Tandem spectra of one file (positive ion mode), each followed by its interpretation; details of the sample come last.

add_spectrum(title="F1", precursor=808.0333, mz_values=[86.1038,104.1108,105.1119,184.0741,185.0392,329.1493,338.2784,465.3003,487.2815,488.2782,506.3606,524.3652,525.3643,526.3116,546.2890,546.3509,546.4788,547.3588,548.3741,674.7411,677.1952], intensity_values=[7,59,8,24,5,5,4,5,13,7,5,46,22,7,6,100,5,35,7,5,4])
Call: Unknown. tR 7.3 min.

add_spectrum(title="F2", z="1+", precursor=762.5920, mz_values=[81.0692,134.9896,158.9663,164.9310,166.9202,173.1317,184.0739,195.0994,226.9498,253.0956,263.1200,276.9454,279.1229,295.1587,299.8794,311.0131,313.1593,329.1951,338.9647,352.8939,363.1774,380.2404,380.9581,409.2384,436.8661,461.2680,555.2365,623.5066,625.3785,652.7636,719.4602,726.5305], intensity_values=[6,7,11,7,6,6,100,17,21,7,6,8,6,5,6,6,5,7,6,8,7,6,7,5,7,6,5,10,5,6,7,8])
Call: [M+H]+ of PC 34:0, C42H84NO8P (rule-based lipid annotation). tR 10.4 min.
Fragment ions: m/z 623.5066 C34H72O7P+ | m/z 279.1229 C15H19O5+ | m/z 184.0739 C5H15NO4P+ | m/z 173.1317 C13H17+ | m/z 81.0692 C6H9+

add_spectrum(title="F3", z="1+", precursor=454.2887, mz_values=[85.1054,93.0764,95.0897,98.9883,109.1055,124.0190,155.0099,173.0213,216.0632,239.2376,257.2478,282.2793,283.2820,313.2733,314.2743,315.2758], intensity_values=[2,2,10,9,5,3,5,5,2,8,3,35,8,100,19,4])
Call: Fragments are those of a lysophosphatidylethanolamine. Mass fits LPE 16:0, C21H44NO7P, as [M+H]+. Branching and the place of the chain on the backbone are not determined. tR 6.6 min.
Fragment ions: m/z 313.2733 C19H37O3+ | m/z 282.2793 C18H36NO+ | m/z 239.2376 C16H31O+ | m/z 173.0213 C3H10O6P+ | m/z 155.0099 C3H8O5P+

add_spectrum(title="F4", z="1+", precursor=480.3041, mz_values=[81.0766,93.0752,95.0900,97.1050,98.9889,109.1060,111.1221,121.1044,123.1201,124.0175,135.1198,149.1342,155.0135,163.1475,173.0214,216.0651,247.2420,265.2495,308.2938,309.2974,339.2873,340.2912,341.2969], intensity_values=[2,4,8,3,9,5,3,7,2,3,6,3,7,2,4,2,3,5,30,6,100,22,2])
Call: lysophosphatidylethanolamine; LPE 18:1; C23H46NO7P; [M+H]+. tR 6.7 min.
Fragment ions: m/z 339.2873 C21H39O3+ | m/z 308.2938 C20H38NO+

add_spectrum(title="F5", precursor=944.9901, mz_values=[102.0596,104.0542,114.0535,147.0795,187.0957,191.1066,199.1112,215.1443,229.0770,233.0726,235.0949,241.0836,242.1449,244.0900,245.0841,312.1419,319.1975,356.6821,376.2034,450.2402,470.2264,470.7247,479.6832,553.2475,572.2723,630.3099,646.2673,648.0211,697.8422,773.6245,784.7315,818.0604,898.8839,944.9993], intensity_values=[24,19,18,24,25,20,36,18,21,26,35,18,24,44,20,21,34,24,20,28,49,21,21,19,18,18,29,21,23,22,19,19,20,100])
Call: No annotation. tR 5.3 min.

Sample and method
Organism: Mus musculus
Acquired on: maXis 4G
Material: ileum
Treatment: PLT bile acid gavage
Extract: methanol-water (7:3)
Project: Bile acids gavage experiment
Repository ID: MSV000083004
